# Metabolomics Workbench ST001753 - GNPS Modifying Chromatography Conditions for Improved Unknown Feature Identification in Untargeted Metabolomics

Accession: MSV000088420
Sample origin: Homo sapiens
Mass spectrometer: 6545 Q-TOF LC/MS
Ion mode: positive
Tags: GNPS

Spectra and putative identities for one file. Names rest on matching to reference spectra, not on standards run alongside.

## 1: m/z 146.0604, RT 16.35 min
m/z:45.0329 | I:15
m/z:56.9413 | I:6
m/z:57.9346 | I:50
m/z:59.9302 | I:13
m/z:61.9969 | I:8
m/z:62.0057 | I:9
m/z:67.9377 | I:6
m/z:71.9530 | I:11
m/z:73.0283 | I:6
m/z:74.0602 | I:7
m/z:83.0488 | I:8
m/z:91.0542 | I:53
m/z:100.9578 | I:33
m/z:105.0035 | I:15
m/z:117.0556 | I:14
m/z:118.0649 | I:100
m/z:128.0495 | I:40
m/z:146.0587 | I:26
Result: The ion is C9H8NO+. Estimated probability 0.99.
Peaks: m/z 91.0542 C7H7+ (C2HNO lost); m/z 118.0649 C8H8N+ (CO lost); m/z 128.0495 C9H6N+ (H2O lost); m/z 146.0587 C9H8NO+ precursor

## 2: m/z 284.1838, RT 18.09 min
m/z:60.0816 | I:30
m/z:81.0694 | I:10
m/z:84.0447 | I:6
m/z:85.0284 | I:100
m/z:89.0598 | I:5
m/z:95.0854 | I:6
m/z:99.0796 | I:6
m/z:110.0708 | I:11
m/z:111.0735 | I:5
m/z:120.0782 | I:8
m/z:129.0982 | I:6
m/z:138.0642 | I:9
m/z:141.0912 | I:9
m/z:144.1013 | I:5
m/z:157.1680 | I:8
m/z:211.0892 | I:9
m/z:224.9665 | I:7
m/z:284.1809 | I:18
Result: Level 3: CAR 8:2 | C15H25NO4 | [M+H]+.
Peaks: m/z 60.0816 C3H10N+; m/z 81.0694 C6H9+; m/z 84.0447 C4H6NO+; m/z 85.0284 C4H5O2+ (C11H21NO2 lost); m/z 95.0854 C7H11+ (C8H15NO4 lost); m/z 99.0796 C6H11O+ (C9H15NO3 lost); m/z 141.0912 C8H13O2+ (C7H13NO2 lost); m/z 144.1013 C7H14NO2+ (C8H12O2 lost)

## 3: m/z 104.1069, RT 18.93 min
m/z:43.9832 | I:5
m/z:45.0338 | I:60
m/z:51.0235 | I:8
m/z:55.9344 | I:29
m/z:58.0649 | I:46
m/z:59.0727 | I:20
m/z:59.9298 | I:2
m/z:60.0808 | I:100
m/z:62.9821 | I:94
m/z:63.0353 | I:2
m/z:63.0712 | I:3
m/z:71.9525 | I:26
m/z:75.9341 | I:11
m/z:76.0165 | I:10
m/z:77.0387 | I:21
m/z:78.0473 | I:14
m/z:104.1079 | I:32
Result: The ion is C5H14NO+. Likely class: Organonitrogen compounds. Possibly formed in the source. Estimated probability 1.00.
Peaks: m/z 45.0338 C2H5O+ (C3H9N lost); m/z 58.0649 C3H8N+ (C2H6O lost); m/z 60.0808 C3H10N+ (C2H4O lost); m/z 104.1079 C5H14NO+ precursor

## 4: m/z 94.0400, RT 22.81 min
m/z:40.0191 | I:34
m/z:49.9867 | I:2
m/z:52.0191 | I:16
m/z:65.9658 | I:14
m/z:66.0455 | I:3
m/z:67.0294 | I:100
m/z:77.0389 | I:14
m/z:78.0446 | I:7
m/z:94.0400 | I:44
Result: Ion C4H4N3+, likely [M+H]+ of C4H3N3; structure open. Estimated probability 0.92.
Structure candidates for C4H3N3 [M+H]+, most likely first: 2-(aminomethylidene)propanedinitrile, N#CC(C#N)=CN 0.08; 1H-imidazole-5-carbonitrile, N#Cc1cnc[nH]1 0.06; not listed 0.86
Peaks: m/z 40.0191 C2H2N+ (C2H2N2 lost); m/z 52.0191 C3H2N+ (CH2N2 lost); m/z 67.0294 C3H3N2+ (HCN lost); m/z 94.0400 C4H4N3+ precursor

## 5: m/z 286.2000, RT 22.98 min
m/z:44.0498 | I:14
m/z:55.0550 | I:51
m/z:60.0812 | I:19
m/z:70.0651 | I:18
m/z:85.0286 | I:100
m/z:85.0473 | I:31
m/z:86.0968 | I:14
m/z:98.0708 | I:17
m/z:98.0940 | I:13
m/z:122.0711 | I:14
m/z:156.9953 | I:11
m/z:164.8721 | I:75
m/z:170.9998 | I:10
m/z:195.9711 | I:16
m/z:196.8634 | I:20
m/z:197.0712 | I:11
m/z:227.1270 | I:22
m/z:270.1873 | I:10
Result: CAR 8:1, C15H27NO4, [M+H]+; acylcarnitine by its class-specific fragments.
Peaks: m/z 44.0498 C2H6N+; m/z 55.0550 C4H7+; m/z 60.0812 C3H10N+; m/z 70.0651 C4H8N+; m/z 85.0286 C4H5O2+; m/z 86.0968 C5H12N+; m/z 227.1270 C12H19O4+ (C3H9N lost)

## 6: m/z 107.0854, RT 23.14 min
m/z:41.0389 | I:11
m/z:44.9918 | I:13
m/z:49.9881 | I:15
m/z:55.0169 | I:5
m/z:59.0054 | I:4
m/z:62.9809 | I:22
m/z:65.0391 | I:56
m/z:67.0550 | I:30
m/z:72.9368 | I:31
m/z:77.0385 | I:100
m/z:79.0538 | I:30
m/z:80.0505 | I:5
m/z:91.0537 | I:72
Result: The ion is C8H11+. Estimated probability 1.00.
Peaks: m/z 41.0389 C3H5+ (C5H6 lost); m/z 65.0391 C5H5+ (C3H6 lost); m/z 67.0550 C5H7+ (C3H4 lost); m/z 77.0385 C6H5+ (C2H6 lost); m/z 79.0538 C6H7+ (C2H4 lost); m/z 91.0537 C7H7+ (CH4 lost)

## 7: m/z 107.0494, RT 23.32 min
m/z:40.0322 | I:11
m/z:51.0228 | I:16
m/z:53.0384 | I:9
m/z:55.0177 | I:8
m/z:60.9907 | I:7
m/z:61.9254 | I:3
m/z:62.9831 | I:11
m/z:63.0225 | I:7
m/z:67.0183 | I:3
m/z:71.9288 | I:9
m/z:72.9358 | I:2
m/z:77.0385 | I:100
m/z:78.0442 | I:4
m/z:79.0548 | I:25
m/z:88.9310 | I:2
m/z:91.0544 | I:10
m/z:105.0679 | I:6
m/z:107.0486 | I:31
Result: The ion is C7H7O+. Estimated probability 1.00.
Peaks: m/z 51.0228 C4H3+ (C3H4O lost); m/z 53.0384 C4H5+ (C3H2O lost); m/z 55.0177 C3H3O+ (C4H4 lost); m/z 63.0225 C5H3+ (C2H4O lost); m/z 77.0385 C6H5+ (CH2O lost); m/z 79.0548 C6H7+ (CO lost); m/z 107.0486 C7H7O+ precursor

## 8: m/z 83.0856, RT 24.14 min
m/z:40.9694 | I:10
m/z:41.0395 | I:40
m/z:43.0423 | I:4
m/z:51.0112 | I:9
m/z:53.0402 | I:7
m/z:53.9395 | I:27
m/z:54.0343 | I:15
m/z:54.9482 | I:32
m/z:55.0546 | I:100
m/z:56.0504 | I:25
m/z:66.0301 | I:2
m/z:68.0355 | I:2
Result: The ion is C6H11+. Possibly formed in the source. Estimated probability 0.97.
Peaks: m/z 41.0395 C3H5+ (C3H6 lost); m/z 55.0546 C4H7+ (C2H4 lost)

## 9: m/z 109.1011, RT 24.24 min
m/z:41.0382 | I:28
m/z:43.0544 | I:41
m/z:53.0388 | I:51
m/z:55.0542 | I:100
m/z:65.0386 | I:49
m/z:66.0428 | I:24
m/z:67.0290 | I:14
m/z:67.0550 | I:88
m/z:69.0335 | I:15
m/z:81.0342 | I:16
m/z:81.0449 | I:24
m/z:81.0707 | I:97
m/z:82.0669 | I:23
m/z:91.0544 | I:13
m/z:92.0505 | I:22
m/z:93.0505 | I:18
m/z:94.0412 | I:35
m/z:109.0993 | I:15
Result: The ion is C8H13+. Estimated probability 0.99.
Peaks: m/z 41.0382 C3H5+ (C5H8 lost); m/z 43.0544 C3H7+ (C5H6 lost); m/z 53.0388 C4H5+ (C4H8 lost); m/z 55.0542 C4H7+ (C4H6 lost); m/z 65.0386 C5H5+ (C3H8 lost); m/z 67.0550 C5H7+ (C3H6 lost); m/z 81.0707 C6H9+ (C2H4 lost)

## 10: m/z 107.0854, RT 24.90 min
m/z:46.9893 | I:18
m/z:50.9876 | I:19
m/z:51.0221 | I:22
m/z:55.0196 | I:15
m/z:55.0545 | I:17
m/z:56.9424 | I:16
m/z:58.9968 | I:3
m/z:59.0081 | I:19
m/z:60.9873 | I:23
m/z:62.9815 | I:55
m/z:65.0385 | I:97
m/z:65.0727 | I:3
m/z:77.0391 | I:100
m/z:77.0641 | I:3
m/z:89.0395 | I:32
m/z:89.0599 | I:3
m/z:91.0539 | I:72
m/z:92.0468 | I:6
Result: The ion is C8H11+. Estimated probability 0.97.
Peaks: m/z 51.0221 C4H3+ (C4H8 lost); m/z 55.0545 C4H7+ (C4H4 lost); m/z 65.0385 C5H5+ (C3H6 lost); m/z 77.0391 C6H5+ (C2H6 lost); m/z 91.0539 C7H7+ (CH4 lost)

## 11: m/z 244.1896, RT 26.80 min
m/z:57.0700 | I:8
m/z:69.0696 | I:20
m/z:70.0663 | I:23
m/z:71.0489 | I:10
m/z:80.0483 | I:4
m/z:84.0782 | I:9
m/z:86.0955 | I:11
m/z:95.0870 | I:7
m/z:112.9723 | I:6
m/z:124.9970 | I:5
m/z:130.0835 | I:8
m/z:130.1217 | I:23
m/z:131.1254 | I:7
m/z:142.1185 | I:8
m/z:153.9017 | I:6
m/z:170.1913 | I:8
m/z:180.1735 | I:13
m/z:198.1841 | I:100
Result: Ion C13H26NO3+, likely [M+H]+ of C13H25NO3; structure open. Likely class: Carboxylic acids and derivatives. Estimated probability 0.93.
Peaks: m/z 57.0700 C4H9+ (C9H17NO3 lost); m/z 69.0696 C5H9+ (C8H17NO3 lost); m/z 71.0489 C4H7O+ (C9H19NO2 lost); m/z 80.0483 C5H6N+ (C8H20O3 lost); m/z 86.0955 C5H12N+ (C8H14O3 lost); m/z 130.1217 C7H16NO+ (C6H10O2 lost); m/z 170.1913 C11H24N+ (C2H2O3 lost); m/z 180.1735 C12H22N+ (CH2O2 + H2O lost); m/z 198.1841 C12H24NO+ (CH2O2 lost)

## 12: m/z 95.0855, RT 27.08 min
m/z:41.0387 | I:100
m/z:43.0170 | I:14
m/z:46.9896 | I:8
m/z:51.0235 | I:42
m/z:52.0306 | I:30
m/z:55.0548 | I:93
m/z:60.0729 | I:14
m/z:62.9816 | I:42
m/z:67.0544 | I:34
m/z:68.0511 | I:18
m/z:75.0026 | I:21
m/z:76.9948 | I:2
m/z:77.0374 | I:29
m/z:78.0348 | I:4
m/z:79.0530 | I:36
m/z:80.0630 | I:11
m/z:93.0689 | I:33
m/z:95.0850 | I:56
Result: The ion is C7H11+. Estimated probability 1.00.
Peaks: m/z 41.0387 C3H5+ (C4H6 lost); m/z 51.0235 C4H3+ (C3H8 lost); m/z 55.0548 C4H7+ (C3H4 lost); m/z 67.0544 C5H7+ (C2H4 lost); m/z 79.0530 C6H7+ (CH4 lost); m/z 95.0850 C7H11+ precursor

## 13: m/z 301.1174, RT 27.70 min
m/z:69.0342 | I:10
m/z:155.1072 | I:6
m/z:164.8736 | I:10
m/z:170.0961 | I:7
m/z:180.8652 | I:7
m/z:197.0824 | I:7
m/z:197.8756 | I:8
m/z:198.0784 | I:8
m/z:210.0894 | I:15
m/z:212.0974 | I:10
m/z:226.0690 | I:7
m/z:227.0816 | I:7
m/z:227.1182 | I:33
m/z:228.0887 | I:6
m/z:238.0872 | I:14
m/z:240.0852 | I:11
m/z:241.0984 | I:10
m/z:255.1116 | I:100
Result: Ion C16H17N2O4+, likely [M+H]+ of C16H16N2O4; structure open. Estimated probability 0.91.
Peaks: m/z 69.0342 C4H5O+; m/z 170.0961 C12H12N+ (C4H5NO4 lost); m/z 210.0894 C14H12NO+ (C2H5NO3 lost); m/z 227.0816 C13H11N2O2+ (C3H6O2 lost); m/z 227.1182 C14H15N2O+ (C2H2O3 lost); m/z 238.0872 C15H12NO2+ (CH5NO2 lost); m/z 241.0984 C14H13N2O2+ (C2H4O2 lost); m/z 255.1116 C15H15N2O2+ (CH2O2 lost)

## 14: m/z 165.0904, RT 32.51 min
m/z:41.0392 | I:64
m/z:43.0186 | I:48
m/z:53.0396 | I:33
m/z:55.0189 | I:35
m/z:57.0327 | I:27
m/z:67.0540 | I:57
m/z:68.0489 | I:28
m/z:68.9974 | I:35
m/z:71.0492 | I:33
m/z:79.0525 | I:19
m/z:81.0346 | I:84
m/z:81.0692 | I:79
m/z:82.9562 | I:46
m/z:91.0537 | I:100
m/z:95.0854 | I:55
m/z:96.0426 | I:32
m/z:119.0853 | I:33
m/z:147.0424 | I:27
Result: The ion is C10H13O2+. Estimated probability 0.99.
Peaks: m/z 41.0392 C3H5+ (C7H8O2 lost); m/z 43.0186 C2H3O+ (C8H10O lost); m/z 53.0396 C4H5+ (C6H8O2 lost); m/z 55.0189 C3H3O+ (C7H10O lost); m/z 57.0327 C3H5O+ (C7H8O lost); m/z 67.0540 C5H7+ (C5H6O2 lost); m/z 68.9974 C3HO2+ (C7H12 lost); m/z 71.0492 C4H7O+ (C6H6O lost); m/z 81.0346 C5H5O+ (C5H8O lost); m/z 81.0692 C6H9+ (C4H4O2 lost); m/z 91.0537 C7H7+ (C3H6O2 lost); m/z 95.0854 C7H11+ (C3H2O2 lost); m/z 119.0853 C9H11+ (CH2O2 lost)

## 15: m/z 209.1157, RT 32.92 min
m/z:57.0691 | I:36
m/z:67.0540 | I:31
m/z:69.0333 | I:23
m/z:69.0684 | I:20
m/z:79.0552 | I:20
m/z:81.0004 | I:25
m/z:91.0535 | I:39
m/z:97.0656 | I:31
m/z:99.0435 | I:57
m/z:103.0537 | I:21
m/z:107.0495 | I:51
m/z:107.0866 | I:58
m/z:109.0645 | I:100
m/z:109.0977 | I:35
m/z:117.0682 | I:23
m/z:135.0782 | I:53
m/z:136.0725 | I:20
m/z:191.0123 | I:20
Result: The ion is C12H17O3+. Estimated probability 0.94.
Peaks: m/z 57.0691 C4H9+ (C8H8O3 lost); m/z 67.0540 C5H7+ (C7H10O3 lost); m/z 69.0333 C4H5O+ (C8H12O2 lost); m/z 69.0684 C5H9+ (C7H8O3 lost); m/z 79.0552 C6H7+ (C6H10O3 lost); m/z 91.0535 C7H7+ (C5H10O3 lost); m/z 97.0656 C6H9O+ (C6H8O2 lost); m/z 99.0435 C5H7O2+ (C7H10O lost); m/z 103.0537 C8H7+ (C4H10O3 lost); m/z 107.0495 C7H7O+ (C5H10O2 lost); m/z 109.0645 C7H9O+ (C5H8O2 lost)

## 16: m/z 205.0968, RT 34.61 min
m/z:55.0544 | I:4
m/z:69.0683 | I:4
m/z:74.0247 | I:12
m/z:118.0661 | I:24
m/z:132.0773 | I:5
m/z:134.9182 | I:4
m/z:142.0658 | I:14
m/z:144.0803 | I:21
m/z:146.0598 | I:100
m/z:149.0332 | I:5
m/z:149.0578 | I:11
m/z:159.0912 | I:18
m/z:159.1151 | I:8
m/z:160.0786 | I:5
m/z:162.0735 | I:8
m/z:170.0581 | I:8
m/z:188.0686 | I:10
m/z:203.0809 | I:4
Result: C11H12N2O2, [M+H]+: Tryptophan or an isomer (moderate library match). NC(Cc1c[nH]c2ccccc12)C(=O)O. Compound class: Indoles and derivatives.
Peaks: m/z 74.0247 C2H4NO2+ (C9H9N lost); m/z 118.0661 C8H8N+ (C3H5NO2 lost); m/z 142.0658 C10H8N+ (CH5NO2 lost); m/z 144.0803 C10H10N+ (CH3NO2 lost); m/z 146.0598 C9H8NO+ (C2H5NO lost); m/z 159.0912 C10H11N2+ (CH2O2 lost)

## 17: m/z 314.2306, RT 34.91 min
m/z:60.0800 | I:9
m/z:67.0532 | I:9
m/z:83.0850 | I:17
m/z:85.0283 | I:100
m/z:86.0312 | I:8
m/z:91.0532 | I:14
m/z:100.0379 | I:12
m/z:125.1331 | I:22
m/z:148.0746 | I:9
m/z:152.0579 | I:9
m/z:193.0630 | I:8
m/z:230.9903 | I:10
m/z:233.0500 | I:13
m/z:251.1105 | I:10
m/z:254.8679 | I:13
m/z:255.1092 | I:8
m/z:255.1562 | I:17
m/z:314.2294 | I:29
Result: [M+H]+ of CAR 10:1, C17H31NO4 (rule-based lipid annotation). The chain is known only by its carbons and double bonds.
Peaks: m/z 60.0800 C3H10N+; m/z 67.0532 C5H7+; m/z 83.0850 C6H11+; m/z 85.0283 C4H5O2+; m/z 91.0532 C7H7+; m/z 100.0379 C4H6NO2+; m/z 125.1331 C9H17+ (C8H15NO4 lost); m/z 148.0746 C9H10NO+ (C8H22O3 lost); m/z 314.2294 C17H32NO4+ precursor

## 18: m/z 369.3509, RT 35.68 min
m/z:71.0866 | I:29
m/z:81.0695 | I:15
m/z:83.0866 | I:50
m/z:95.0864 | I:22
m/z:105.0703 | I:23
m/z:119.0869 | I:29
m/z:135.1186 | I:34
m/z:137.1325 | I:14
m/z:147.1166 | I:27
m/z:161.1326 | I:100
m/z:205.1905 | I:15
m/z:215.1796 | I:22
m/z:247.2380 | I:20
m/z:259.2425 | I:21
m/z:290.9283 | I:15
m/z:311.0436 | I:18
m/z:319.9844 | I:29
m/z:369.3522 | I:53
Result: The ion is C27H45+. Likely class: Steroids and steroid derivatives. Estimated probability 0.99.
Peaks: m/z 71.0866 C5H11+; m/z 81.0695 C6H9+; m/z 83.0866 C6H11+; m/z 95.0864 C7H11+; m/z 105.0703 C8H9+; m/z 137.1325 C10H17+; m/z 147.1166 C11H15+; m/z 161.1326 C12H17+; m/z 215.1796 C16H23+ (C11H22 lost); m/z 259.2425 C19H31+ (C8H14 lost); m/z 369.3522 C27H45+ precursor

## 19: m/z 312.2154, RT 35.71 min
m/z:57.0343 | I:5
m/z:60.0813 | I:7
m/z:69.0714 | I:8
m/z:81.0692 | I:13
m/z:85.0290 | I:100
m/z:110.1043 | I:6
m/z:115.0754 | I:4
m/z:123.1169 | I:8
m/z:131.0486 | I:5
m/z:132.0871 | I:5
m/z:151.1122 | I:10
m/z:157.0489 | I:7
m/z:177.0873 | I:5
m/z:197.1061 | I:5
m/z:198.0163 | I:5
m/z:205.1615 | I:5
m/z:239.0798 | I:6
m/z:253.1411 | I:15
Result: acylcarnitine; CAR 10:2; C17H29NO4; [M+H]+. Double-bond position and branching are not determined.
Peaks: m/z 57.0343 C3H5O+; m/z 60.0813 C3H10N+; m/z 81.0692 C6H9+; m/z 85.0290 C4H5O2+; m/z 115.0754 C6H11O2+ (C11H19NO2 lost); m/z 123.1169 C9H15+ (C8H15NO4 lost); m/z 131.0486 C9H7O+ (C8H23NO3 lost); m/z 151.1122 C10H15O+ (C7H15NO3 lost); m/z 157.0489 C7H9O4+ (C10H21N lost); m/z 253.1411 C14H21O4+ (C3H9N lost)

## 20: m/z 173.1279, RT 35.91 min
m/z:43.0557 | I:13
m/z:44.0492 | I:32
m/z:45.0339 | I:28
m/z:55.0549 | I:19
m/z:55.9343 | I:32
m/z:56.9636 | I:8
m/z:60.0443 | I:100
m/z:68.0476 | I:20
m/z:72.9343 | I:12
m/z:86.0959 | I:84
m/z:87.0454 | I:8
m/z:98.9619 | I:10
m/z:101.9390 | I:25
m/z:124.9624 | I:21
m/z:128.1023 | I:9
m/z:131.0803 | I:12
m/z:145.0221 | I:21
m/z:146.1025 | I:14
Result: Ion C8H17N2O2+, likely [M+H]+ of C8H16N2O2; structure open. Likely class: Carboxylic acids and derivatives. Estimated probability 0.93.
Peaks: m/z 44.0492 C2H6N+ (C6H11NO2 lost); m/z 45.0339 C2H5O+ (C6H12N2O lost); m/z 55.0549 C4H7+ (C4H10N2O2 lost); m/z 60.0443 C2H6NO+ (C6H11NO lost); m/z 86.0959 C5H12N+ (C3H5NO2 lost); m/z 131.0803 C5H11N2O2+ (C3H6 lost)

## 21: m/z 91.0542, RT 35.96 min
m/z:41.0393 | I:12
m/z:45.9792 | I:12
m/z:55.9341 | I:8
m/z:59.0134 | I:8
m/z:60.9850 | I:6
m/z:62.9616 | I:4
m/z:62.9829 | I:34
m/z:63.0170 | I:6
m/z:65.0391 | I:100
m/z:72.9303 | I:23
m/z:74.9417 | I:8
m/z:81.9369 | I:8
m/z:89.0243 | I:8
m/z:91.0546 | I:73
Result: The ion is C7H7+. Estimated probability 0.95.
Peaks: m/z 41.0393 C3H5+ (C4H2 lost); m/z 65.0391 C5H5+ (C2H2 lost); m/z 91.0546 C7H7+ precursor

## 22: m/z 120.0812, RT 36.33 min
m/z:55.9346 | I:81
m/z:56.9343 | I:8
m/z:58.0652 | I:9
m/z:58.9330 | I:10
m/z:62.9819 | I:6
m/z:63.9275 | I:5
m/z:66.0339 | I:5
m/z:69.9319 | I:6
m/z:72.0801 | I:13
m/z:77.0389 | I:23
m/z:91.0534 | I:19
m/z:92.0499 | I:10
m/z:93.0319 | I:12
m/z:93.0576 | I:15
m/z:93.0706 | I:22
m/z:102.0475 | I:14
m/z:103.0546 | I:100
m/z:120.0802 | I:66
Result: The ion is C8H10N+. Estimated probability 0.98.
Peaks: m/z 66.0339 C4H4N+ (C4H6 lost); m/z 77.0389 C6H5+ (C2H5N lost); m/z 91.0534 C7H7+ (CH3N lost); m/z 92.0499 C6H6N+ (C2H4 lost); m/z 93.0706 C7H9+ (HCN lost); m/z 103.0546 C8H7+ (NH3 lost); m/z 120.0802 C8H10N+ precursor

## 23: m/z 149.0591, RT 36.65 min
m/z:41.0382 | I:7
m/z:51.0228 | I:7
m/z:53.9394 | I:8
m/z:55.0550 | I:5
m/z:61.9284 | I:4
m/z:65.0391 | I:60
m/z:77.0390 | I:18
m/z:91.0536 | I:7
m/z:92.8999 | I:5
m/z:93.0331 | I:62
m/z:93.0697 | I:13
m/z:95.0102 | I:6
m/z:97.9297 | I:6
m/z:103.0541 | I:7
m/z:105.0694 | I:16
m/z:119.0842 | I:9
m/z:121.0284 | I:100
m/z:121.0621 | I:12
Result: The ion is C9H9O2+. Estimated probability 1.00.
Peaks: m/z 41.0382 C3H5+ (C6H4O2 lost); m/z 51.0228 C4H3+ (C5H6O2 lost); m/z 65.0391 C5H5+ (C4H4O2 lost); m/z 77.0390 C6H5+ (C3H4O2 lost); m/z 91.0536 C7H7+ (C2H2O2 lost); m/z 93.0331 C6H5O+ (C3H4O lost); m/z 93.0697 C7H9+ (C2O2 lost); m/z 103.0541 C8H7+ (CH2O2 lost); m/z 105.0694 C8H9+ (CO2 lost); m/z 121.0284 C7H5O2+ (C2H4 lost)

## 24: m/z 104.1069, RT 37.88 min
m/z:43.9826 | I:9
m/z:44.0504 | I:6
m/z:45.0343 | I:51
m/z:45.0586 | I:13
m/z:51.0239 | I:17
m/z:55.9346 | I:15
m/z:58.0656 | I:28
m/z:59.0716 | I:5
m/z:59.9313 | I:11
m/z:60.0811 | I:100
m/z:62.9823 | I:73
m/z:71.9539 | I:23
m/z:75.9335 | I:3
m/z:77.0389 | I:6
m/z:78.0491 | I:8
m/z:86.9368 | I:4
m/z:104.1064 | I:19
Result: The ion is C5H14NO+. Likely class: Organonitrogen compounds. Possibly formed in the source. Estimated probability 1.00.
Peaks: m/z 44.0504 C2H6N+ (C3H8O lost); m/z 45.0343 C2H5O+ (C3H9N lost); m/z 58.0656 C3H8N+ (C2H6O lost); m/z 60.0811 C3H10N+ (C2H4O lost); m/z 104.1064 C5H14NO+ precursor

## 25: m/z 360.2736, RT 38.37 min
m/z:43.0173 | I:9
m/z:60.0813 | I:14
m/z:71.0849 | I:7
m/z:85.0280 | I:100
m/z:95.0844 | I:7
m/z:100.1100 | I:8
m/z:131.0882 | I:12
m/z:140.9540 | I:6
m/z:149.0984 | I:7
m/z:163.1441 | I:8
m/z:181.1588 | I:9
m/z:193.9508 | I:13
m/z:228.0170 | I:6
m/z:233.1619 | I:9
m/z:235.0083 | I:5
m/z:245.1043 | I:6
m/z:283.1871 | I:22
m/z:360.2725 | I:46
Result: [M+H]+ of CAR 12:0;O, C19H37NO5 (rule-based lipid annotation). Only the carbons, unsaturation and extra oxygens of the chain are known.
Peaks: m/z 43.0173 C2H3O+; m/z 60.0813 C3H10N+; m/z 71.0849 C5H11+; m/z 85.0280 C4H5O2+; m/z 95.0844 C7H11+; m/z 181.1588 C12H21O+ (C7H17NO4 lost); m/z 360.2725 C19H38NO5+ precursor

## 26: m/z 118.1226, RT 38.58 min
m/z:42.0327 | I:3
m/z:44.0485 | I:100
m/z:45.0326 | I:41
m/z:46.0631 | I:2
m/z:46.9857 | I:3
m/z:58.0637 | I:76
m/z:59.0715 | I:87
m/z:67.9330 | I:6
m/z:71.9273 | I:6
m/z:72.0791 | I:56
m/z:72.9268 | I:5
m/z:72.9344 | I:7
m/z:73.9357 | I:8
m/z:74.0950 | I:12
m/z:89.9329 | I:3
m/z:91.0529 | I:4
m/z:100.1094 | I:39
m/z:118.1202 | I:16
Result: The ion is C6H16NO+. Estimated probability 0.98.
Structure candidates, most likely first: N,N-Diethylethanolamine, CCN(CC)CCO as [M+H]+ 0.17; ethyl-(2-hydroxyethyl)-dimethylazanium, CC[N+](C)(C)CCO as [M]+ 0.04; not listed 0.79
Peaks: m/z 44.0485 C2H6N+ (C4H10O lost); m/z 45.0326 C2H5O+ (C4H11N lost); m/z 58.0637 C3H8N+ (C3H8O lost); m/z 74.0950 C4H12N+ (C2H4O lost)

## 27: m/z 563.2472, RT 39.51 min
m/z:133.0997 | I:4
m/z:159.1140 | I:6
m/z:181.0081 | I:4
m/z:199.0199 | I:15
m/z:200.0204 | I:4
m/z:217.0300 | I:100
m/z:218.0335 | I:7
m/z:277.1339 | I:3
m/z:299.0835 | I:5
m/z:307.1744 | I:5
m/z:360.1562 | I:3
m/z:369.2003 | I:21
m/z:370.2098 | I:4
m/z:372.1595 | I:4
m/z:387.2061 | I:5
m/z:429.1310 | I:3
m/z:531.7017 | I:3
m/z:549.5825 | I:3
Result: Ion C27H40NaO11+, likely [M+Na]+ of C27H40O11; structure open. Estimated probability 0.93.
Peaks: m/z 199.0199 C6H8NaO6+; m/z 217.0300 C6H10NaO7+; m/z 307.1744 C14H27O7+; m/z 369.2003 C21H30NaO4+ (C6H10O7 lost)

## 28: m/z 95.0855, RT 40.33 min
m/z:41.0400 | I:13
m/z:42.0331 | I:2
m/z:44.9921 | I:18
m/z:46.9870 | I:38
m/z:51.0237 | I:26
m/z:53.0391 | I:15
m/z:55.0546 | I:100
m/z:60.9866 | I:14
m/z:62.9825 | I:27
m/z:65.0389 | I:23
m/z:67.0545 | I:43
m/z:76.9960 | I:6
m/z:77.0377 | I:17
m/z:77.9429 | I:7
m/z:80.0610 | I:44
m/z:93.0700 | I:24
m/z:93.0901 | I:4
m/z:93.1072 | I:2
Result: The ion is C7H11+. Estimated probability 1.00.
Peaks: m/z 51.0237 C4H3+ (C3H8 lost); m/z 53.0391 C4H5+ (C3H6 lost); m/z 55.0546 C4H7+ (C3H4 lost); m/z 65.0389 C5H5+ (C2H6 lost); m/z 67.0545 C5H7+ (C2H4 lost)

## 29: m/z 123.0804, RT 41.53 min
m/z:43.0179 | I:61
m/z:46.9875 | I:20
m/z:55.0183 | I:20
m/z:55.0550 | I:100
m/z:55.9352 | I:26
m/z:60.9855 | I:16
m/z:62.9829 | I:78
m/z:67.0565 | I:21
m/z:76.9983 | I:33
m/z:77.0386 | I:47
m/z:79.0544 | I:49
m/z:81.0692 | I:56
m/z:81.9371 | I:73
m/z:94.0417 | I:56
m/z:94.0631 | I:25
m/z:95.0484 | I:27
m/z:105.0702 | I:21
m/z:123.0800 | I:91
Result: The ion is C8H11O+. Estimated probability 0.99.
Peaks: m/z 43.0179 C2H3O+ (C6H8 lost); m/z 55.0183 C3H3O+ (C5H8 lost); m/z 55.0550 C4H7+ (C4H4O lost); m/z 77.0386 C6H5+ (C2H6O lost); m/z 79.0544 C6H7+ (C2H4O lost); m/z 81.0692 C6H9+ (C2H2O lost); m/z 95.0484 C6H7O+ (C2H4 lost); m/z 105.0702 C8H9+ (H2O lost); m/z 123.0800 C8H11O+ precursor
